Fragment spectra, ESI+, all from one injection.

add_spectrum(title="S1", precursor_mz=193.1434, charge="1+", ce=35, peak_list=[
    (51.063,4),
    (57.034,7,"C3H5O+ (C6H16O3 lost)"),
    (59.050,100,"C3H7O+ (C6H14O3 lost)"),
    (72.097,4),
    (139.979,4),
    (158.194,4),
    (179.225,4)
])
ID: Ion formula C9H21O4+; adduct and structure open. Confidence 0.95. RT 395 s.
Possible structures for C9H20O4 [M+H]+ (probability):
- 2-[2-(2-hydroxypropoxy)propoxy]propan-1-ol, CC(O)COC(C)COC(C)CO (0.25)
- CC(CO)OCCCOCCCO (in silico) (0.04)
- 2-[2-(1-hydroxypropan-2-yloxy)propoxy]propan-1-ol, CC(CO)OCC(C)OC(C)CO (0.03)
- something else (0.68)

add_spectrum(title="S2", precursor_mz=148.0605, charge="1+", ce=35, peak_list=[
    (51.015,4),
    (56.050,10,"C3H6N+ (C2H4O4 lost)"),
    (84.045,100,"C4H6NO+ (CH2O2 + H2O lost)"),
    (102.055,15,"C4H8NO2+ (CH2O2 lost)"),
    (108.125,5),
    (130.050,8,"C5H8NO3+ (H2O lost)")
])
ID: glutamic acid, NC(CCC(=O)O)C(=O)O; C5H9NO4, [M+H]+. No standard was run. Likely class: Carboxylic acids and derivatives. Confidence 0.92. RT 395 s.
Possible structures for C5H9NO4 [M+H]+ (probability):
- glutamic acid, NC(CCC(=O)O)C(=O)O (0.92)
- something else (0.08)

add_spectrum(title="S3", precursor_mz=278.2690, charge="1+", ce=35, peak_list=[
    (57.070,22,"C4H9+"),
    (59.050,78,"C3H7O+"),
    (71.086,41,"C5H11+"),
    (81.034,3),
    (85.029,4),
    (85.102,35,"C6H13+ (C9H23NO3 lost)"),
    (98.985,24),
    (103.076,100,"C5H11O2+ (C10H25NO lost)"),
    (108.002,3),
    (109.029,14),
    (121.087,20,"C5H13O3+ (C10H23N lost)"),
    (127.040,24),
    (149.024,6),
    (180.904,10),
    (219.057,9),
    (225.017,6),
    (231.020,3)
])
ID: Ion C15H36NO3+, likely [M+NH4]+ of C15H32O3; structure open. Likely class: Organooxygen compounds. Confidence 0.90. RT 395 s.
Possible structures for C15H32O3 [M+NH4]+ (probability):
- 1-[2-(2-methoxyethoxy)ethoxy]decane, CCCCCCCCCCOCCOCCOC (0.51)
- 2-(1-decoxypropan-2-yloxy)ethanol, CCCCCCCCCCOCC(C)OCCO (0.04)
- something else (0.45)

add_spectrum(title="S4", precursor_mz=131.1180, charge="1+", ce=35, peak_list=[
    (55.055,3,"C4H7+ (C2H8N2O lost)"),
    (60.045,8,"C2H6NO+ (C4H9N lost)"),
    (72.045,9,"C3H6NO+ (C3H9N lost)"),
    (72.081,100,"C4H10N+ (*CCCCN)"),
    (114.092,79,"C6H12NO+ (NH3 lost)"),
    (131.119,11,"C6H15N2O+ precursor")
])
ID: Neutral formula C6H14N2O ([M+H]+); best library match N-acetylputrescine, SMILES CC(=O)NCCCCN. Compound class: Organic acids and derivatives / Carboximidic acids and derivatives. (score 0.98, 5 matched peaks). RT 396 s.

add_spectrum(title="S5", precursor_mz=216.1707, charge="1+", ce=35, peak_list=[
    (72.045,4),
    (100.076,100,"C5H10NO+ (C5H12N2O lost)"),
    (216.172,25,"C10H22N3O2+ precursor")
])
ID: Ion formula C10H22N3O2+; adduct and structure open. Confidence 1.00. RT 397 s.

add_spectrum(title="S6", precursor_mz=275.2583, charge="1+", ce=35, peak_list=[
    (57.070,48,"C4H9+"),
    (59.050,100,"C3H7O+"),
    (69.070,4),
    (71.086,41,"C5H11+"),
    (85.102,34,"C6H13+ (C10H22O3 lost)"),
    (117.091,4,"C6H13O2+ (C10H22O lost)")
])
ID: Ion C16H35O3+, likely [M+H]+ of C16H34O3; structure open. Confidence 0.99. RT 397 s.
Possible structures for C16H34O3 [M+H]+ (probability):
- 1-(1-decoxypropan-2-yloxy)propan-2-ol, CCCCCCCCCCOCC(C)OCC(C)O (0.11)
- CC(C)CCCC(C)CCOCC(C)OCC(C)O (in silico) (0.08)
- something else (0.81)

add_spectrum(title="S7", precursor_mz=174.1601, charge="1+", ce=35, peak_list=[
    (58.066,8,"C3H8N+ (C5H12N2O lost)"),
    (72.045,9,"C3H6NO+ (C5H14N2 lost)"),
    (100.076,100,"C5H10NO+ (C3H10N2 lost)"),
    (156.150,6,"C8H18N3+ (H2O lost)"),
    (157.134,8,"C8H17N2O+ (NH3 lost)"),
    (174.161,21,"C8H20N3O+ precursor")
])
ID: Ion formula C8H20N3O+; adduct and structure open. Likely class: Carboxylic acids and derivatives. Confidence 1.00. RT 398 s.

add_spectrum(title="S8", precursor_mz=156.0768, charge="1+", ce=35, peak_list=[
    (56.050,5,"C3H6N+ (C3H4N2O2 lost)"),
    (81.045,3,"C4H5N2+ (*Cc1cnc[nH]1)"),
    (82.053,7),
    (83.061,26,"C4H7N2+ (*Cc1cnc[nH]1)"),
    (93.045,15,"C5H5N2+ (CH5NO2 lost)"),
    (95.061,9,"C5H7N2+ (CH3NO2 lost)"),
    (110.072,100,"C5H8N3+ histidine immonium"),
    (156.077,11,"C6H10N3O2+ precursor")
])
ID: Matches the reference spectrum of histidine. Formula C6H9N3O2, ion [M+H]+, structure NC(Cc1cnc[nH]1)C(=O)O. Compound class: Carboxylic acids and derivatives. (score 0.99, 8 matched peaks). RT 398 s.

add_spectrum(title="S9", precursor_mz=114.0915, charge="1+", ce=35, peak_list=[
    (55.054,4,"C4H7+ (C2H5NO lost)"),
    (58.945,1),
    (60.045,7,"C2H6NO+ (C4H6 lost)"),
    (67.054,1,"C5H7+ (CH5NO lost)"),
    (68.050,1,"C4H6N+ (C2H6O lost)"),
    (69.070,8,"C5H9+ (CH3NO lost)"),
    (72.045,5,"C3H6NO+ (C3H6 lost)"),
    (72.081,20,"C4H10N+ (C2H2O lost)"),
    (79.055,9,"C6H7+ (H2O + NH3 lost)"),
    (96.081,4,"C6H10N+ (H2O lost)"),
    (97.065,2,"C6H9O+ (NH3 lost)"),
    (111.148,1),
    (114.092,100,"C6H12NO+ precursor")
])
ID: Ion formula C6H12NO+; adduct and structure open. Confidence 1.00. RT 399 s.

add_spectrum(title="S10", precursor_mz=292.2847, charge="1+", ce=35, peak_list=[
    (57.070,49,"C4H9+"),
    (59.050,100,"C3H7O+"),
    (71.086,52,"C5H11+"),
    (85.102,48,"C6H13+"),
    (99.117,3),
    (117.092,12,"C6H13O2+ (C10H25NO lost)"),
    (135.102,9,"C6H15O3+ (C10H23N lost)")
])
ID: Ion C16H38NO3+, likely [M+NH4]+ of C16H34O3; structure open. Confidence 0.95. RT 399 s.

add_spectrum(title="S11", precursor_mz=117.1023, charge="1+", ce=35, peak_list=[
    (58.066,14,"C3H8N+ (C2H5NO lost)"),
    (72.045,11,"C3H6NO+ (C2H7N lost)"),
    (100.076,100,"C5H10NO+ (NH3 lost)")
])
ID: Ion C5H13N2O+, likely [M+H]+ of C5H12N2O; structure open. Likely class: Carboxylic acids and derivatives. Confidence 0.98. RT 401 s.
Possible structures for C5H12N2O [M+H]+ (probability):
- N-monoacetylalkane-alpha,omega-diamine, CC(=O)NCCCN (0.36)
- N-(3-aminopropyl)-N-methylformamide, CN(C=O)CCCN (0.07)
- something else (0.57)

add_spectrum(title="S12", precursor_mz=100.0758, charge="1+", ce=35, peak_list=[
    (58.065,8,"C3H8N+ (C2H2O lost)"),
    (59.065,3),
    (61.960,3),
    (72.045,13,"C3H6NO+ (C2H4 lost)"),
    (100.076,100,"C5H10NO+ precursor")
])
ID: Ion formula C5H10NO+; adduct and structure open. Possibly formed in the source. Confidence 1.00. RT 402 s.

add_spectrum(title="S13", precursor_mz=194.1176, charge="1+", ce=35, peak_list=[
    (58.065,27,"C3H8N+ (C8H8O2 lost)"),
    (59.049,23,"C3H7O+ (C8H9NO lost)"),
    (107.050,47,"C7H7O+ (C4H9NO lost)"),
    (135.045,100,"C8H7O2+ (C3H9N lost)"),
    (194.118,71,"C11H16NO2+ precursor")
])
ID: Ion formula C11H16NO2+; adduct and structure open. Confidence 1.00. RT 402 s.
Possible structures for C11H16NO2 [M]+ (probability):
- (4-carboxyphenyl)methyl-trimethylazanium, C[N+](C)(C)Cc1ccc(C(=O)O)cc1 (0.33)
- something else (0.67)

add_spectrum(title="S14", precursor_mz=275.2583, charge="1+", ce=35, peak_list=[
    (57.070,46,"C4H9+"),
    (59.050,100,"C3H7O+"),
    (71.086,43,"C5H11+"),
    (85.102,35,"C6H13+ (C10H22O3 lost)"),
    (117.091,4,"C6H13O2+ (C10H22O lost)")
])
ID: Ion C16H35O3+, likely [M+H]+ of C16H34O3; structure open. Confidence 0.99. RT 403 s.
Possible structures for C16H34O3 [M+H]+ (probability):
- 1-(1-decoxypropan-2-yloxy)propan-2-ol, CCCCCCCCCCOCC(C)OCC(C)O (0.11)
- CC(C)CCCC(C)CCOCC(C)OCC(C)O (in silico) (0.08)
- something else (0.81)

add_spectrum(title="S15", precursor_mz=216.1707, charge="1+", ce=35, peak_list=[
    (72.045,6,"C3H6NO+ (C7H16N2O lost)"),
    (100.076,100,"C5H10NO+ (C5H12N2O lost)"),
    (216.171,24,"C10H22N3O2+ precursor")
])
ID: Ion formula C10H22N3O2+; adduct and structure open. Confidence 1.00. RT 403 s.

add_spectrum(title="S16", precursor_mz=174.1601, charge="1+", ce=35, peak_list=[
    (58.066,11,"C3H8N+ (C5H12N2O lost)"),
    (72.045,7,"C3H6NO+ (C5H14N2 lost)"),
    (100.076,100,"C5H10NO+ (C3H10N2 lost)"),
    (156.150,7,"C8H18N3+ (H2O lost)"),
    (157.134,9,"C8H17N2O+ (NH3 lost)"),
    (174.161,21,"C8H20N3O+ precursor")
])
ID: Ion formula C8H20N3O+; adduct and structure open. Likely class: Carboxylic acids and derivatives. Confidence 1.00. RT 403 s.

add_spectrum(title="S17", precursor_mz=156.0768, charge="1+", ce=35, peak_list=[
    (56.050,5,"C3H6N+ (C3H4N2O2 lost)"),
    (81.045,5,"C4H5N2+ (*Cc1cnc[nH]1)"),
    (82.053,10),
    (83.061,27,"C4H7N2+ (*Cc1cnc[nH]1)"),
    (93.045,16,"C5H5N2+ (CH5NO2 lost)"),
    (95.061,8,"C5H7N2+ (CH3NO2 lost)"),
    (110.072,100,"C5H8N3+ histidine immonium"),
    (114.092,4),
    (156.077,7,"C6H10N3O2+ precursor")
])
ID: [M+H]+, C6H9N3O2, NC(Cc1cnc[nH]1)C(=O)O, histidine [level 2]. Class: Carboxylic acids and derivatives. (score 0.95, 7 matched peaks). RT 403 s.

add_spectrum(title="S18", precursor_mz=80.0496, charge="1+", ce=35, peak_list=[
    (50.017,2),
    (53.039,7,"C4H5+ (HCN lost)"),
    (61.886,2),
    (72.996,2),
    (80.050,100,"C5H6N+ precursor")
])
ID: Ion formula C5H6N+; adduct and structure open. Confidence 1.00. RT 403 s.

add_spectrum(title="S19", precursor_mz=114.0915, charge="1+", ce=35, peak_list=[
    (55.018,1,"C3H3O+ (C3H9N lost)"),
    (55.055,3,"C4H7+ (C2H5NO lost)"),
    (59.051,1),
    (60.045,5,"C2H6NO+ (C4H6 lost)"),
    (67.055,2,"C5H7+ (CH5NO lost)"),
    (69.070,8,"C5H9+ (CH3NO lost)"),
    (71.086,1,"C5H11+ (HNCO lost)"),
    (72.045,3,"C3H6NO+ (C3H6 lost)"),
    (72.081,12,"C4H10N+ (C2H2O lost)"),
    (79.055,9,"C6H7+ (H2O + NH3 lost)"),
    (95.050,2),
    (96.081,5,"C6H10N+ (H2O lost)"),
    (114.092,100,"C6H12NO+ precursor")
])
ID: Ion formula C6H12NO+; adduct and structure open. Confidence 1.00. RT 404 s.

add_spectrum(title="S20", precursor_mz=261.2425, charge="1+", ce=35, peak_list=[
    (57.070,36,"C4H9+"),
    (59.050,100,"C3H7O+"),
    (71.086,27,"C5H11+ (C10H22O3 lost)"),
    (85.102,20,"C6H13+ (C9H20O3 lost)"),
    (98.984,7),
    (103.076,35,"C5H11O2+ (C10H22O lost)"),
    (112.896,6),
    (114.092,4),
    (131.118,5)
])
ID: Ion C15H33O3+, likely [M+H]+ of C15H32O3; structure open. Likely class: Organooxygen compounds. Confidence 0.97. RT 404 s.
Possible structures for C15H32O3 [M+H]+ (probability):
- 1-[2-(2-methoxyethoxy)ethoxy]decane, CCCCCCCCCCOCCOCCOC (0.45)
- something else (0.55)

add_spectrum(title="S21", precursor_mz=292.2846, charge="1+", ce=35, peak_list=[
    (57.070,48,"C4H9+"),
    (59.050,100,"C3H7O+"),
    (69.070,4),
    (71.086,59,"C5H11+"),
    (83.086,3),
    (85.102,41,"C6H13+"),
    (117.092,14,"C6H13O2+ (C10H25NO lost)"),
    (135.102,6,"C6H15O3+ (C10H23N lost)")
])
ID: Ion C16H38NO3+, likely [M+NH4]+ of C16H34O3; structure open. Confidence 0.95. RT 405 s.

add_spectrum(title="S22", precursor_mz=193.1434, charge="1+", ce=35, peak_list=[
    (56.945,4),
    (59.050,100,"C3H7O+ (C6H14O3 lost)"),
    (95.115,4),
    (174.203,4)
])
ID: Ion formula C9H21O4+; adduct and structure open. Confidence 0.91. RT 405 s.

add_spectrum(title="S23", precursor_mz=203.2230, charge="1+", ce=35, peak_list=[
    (58.065,15,"C3H8N+ (C7H19N3 lost)"),
    (72.081,10,"C4H10N+ (C6H17N3 lost)"),
    (84.081,39,"C5H10N+ (C5H17N3 lost)"),
    (112.113,100),
    (129.139,69,"C7H17N2+ (*CCCCNCCCN)")
])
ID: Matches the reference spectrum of Spermine. Formula C10H26N4, ion [M+H]+, structure NCCCNCCCCNCCCN. Belongs to Organic nitrogen compounds > Organonitrogen compounds. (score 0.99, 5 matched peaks). RT 406 s.

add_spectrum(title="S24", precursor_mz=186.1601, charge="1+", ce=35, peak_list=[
    (58.065,67,"C3H8N+ (C6H12N2O lost)"),
    (70.066,30,"C4H8N+ (C5H12N2O lost)"),
    (72.081,10,"C4H10N+ (C5H10N2O lost)"),
    (84.081,29,"C5H10N+ (C4H10N2O lost)"),
    (100.076,100,"C5H10NO+ (C4H10N2 lost)"),
    (127.124,40,"C7H15N2+ (C2H5NO lost)"),
    (129.103,20,"C6H13N2O+ (C3H7N lost)"),
    (143.118,31,"C7H15N2O+ (C2H5N lost)"),
    (186.160,6,"C9H20N3O+ precursor")
])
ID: Ion C9H20N3O+, likely [M+H]+ of C9H19N3O; structure open. Confidence 0.77. RT 406 s.

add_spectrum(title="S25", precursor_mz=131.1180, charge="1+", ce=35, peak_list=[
    (60.045,9,"C2H6NO+ (C4H9N lost)"),
    (72.045,7,"C3H6NO+ (C3H9N lost)"),
    (72.081,100,"C4H10N+ (*CCCCN)"),
    (114.092,78,"C6H12NO+ (NH3 lost)"),
    (131.118,10,"C6H15N2O+ precursor")
])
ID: Putatively N-acetylputrescine (C6H14N2O, [M+H]+): CC(=O)NCCCCN. Belongs to Carboximidic acids and derivatives. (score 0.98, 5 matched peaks). RT 408 s.

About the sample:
Organism or sample type: Vibrio cholerae
Instrument: Thermo Fusion Orbitrap
Method: hilic pos
Material: bacterial cells
Strain: N16961 background
Run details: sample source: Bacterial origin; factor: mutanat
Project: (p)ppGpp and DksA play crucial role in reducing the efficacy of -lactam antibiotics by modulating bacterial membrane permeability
